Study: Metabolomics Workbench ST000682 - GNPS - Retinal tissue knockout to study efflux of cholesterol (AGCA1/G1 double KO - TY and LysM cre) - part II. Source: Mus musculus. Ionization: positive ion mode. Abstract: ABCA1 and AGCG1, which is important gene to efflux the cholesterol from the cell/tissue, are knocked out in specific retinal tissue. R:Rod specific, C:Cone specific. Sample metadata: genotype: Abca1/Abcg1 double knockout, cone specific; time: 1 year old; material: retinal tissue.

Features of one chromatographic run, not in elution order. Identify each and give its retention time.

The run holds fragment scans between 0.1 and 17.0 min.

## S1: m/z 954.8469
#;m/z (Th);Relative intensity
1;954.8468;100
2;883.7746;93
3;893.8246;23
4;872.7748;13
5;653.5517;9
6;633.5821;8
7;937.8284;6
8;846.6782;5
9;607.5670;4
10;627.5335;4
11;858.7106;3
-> Composition C61H112NO6+; not identified further. Elutes at 10.8 min.
Annotated peaks: 954.8468: precursor | 893.8246: C59H107NO4+• | 883.7746: C57H103O6+ (loss of C4H9N) | 872.7748: C55H102NO6+ (loss of C6H10) | 653.5517: C43H73O4+ | 633.5821: C41H77O4+ | 607.5670: C39H75O4+

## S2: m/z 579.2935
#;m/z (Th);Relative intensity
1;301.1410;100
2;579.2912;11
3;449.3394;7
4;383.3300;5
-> Composition C32H44NaO8+; not identified further. Elutes at 10.7 min.
Annotated peaks: 579.2912: precursor | 301.1410: C16H22NaO4+

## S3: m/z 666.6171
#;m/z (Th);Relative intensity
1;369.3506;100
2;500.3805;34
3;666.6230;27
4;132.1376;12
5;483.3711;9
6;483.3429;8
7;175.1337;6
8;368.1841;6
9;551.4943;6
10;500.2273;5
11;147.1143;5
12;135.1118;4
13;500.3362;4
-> Composition C45H80NO2+; not identified further. Elutes at 10.8 min.
Annotated peaks: 666.6230: precursor | 369.3506: C27H45+

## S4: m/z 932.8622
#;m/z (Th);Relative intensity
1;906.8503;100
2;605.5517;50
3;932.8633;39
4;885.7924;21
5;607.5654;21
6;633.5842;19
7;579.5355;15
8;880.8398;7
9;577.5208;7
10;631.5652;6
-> Composition C59H114NO6+; not identified further. Class: Glycerolipids. Elutes at 11.0 min.
Annotated peaks: 932.8633: precursor | 906.8503: C57H112NO6+ (loss of C2H2) | 633.5842: C41H77O4+ | 631.5652: C41H75O4+ | 607.5654: C39H75O4+ | 605.5517: C39H73O4+ | 579.5355: C37H71O4+ | 577.5208: C37H69O4+

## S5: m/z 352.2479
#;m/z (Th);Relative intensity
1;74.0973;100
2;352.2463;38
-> Composition C20H34NO4+; not identified further. Elutes at 11.4 min.
Annotated peaks: 352.2463: precursor | 74.0973: C4H12N+

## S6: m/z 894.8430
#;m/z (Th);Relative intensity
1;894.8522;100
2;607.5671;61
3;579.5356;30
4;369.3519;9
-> C56H112NO6+; most likely C56H108O6 as [M+NH4]+. No structure assigned. Class: Glycerolipids. Elutes at 11.1 min.
Annotated peaks: 894.8522: precursor | 607.5671: C39H75O4+ | 579.5356: C37H71O4+ | 369.3519: C27H45+

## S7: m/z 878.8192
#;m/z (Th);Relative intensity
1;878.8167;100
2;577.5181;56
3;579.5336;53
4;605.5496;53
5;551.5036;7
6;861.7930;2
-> [M+NH4]+ of TG 52:1, C55H104O6 (rule-based lipid annotation). Elutes at 10.7 min.
Annotated peaks: 878.8167: precursor | 605.5496: C39H73O4+ | 579.5336: C37H71O4+ | 577.5181: C37H69O4+ | 551.5036: C35H67O4+

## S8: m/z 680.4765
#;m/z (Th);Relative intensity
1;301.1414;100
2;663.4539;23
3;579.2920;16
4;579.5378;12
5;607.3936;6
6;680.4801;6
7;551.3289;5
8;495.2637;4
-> C37H72KNO5P+ fits the precursor and fragments; [M+K]+ of C37H72NO5P. Structure not assigned. Elutes at 11.2 min.
Annotated peaks: 680.4801: precursor | 663.4539: C37H69KO5P+ (loss of NH3) | 551.3289: C29H53KO5P+ | 495.2637: C25H45KO5P+

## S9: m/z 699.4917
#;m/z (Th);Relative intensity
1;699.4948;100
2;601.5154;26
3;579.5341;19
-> C37H73NaO8P+; most likely C37H73O8P as [M+Na]+. No structure assigned. Class: Glycerophospholipids. Elutes at 10.7 min.
Annotated peaks: 699.4948: precursor | 601.5154: C37H70NaO4+ (loss of H3PO4) | 579.5341: C35H72NaO4+
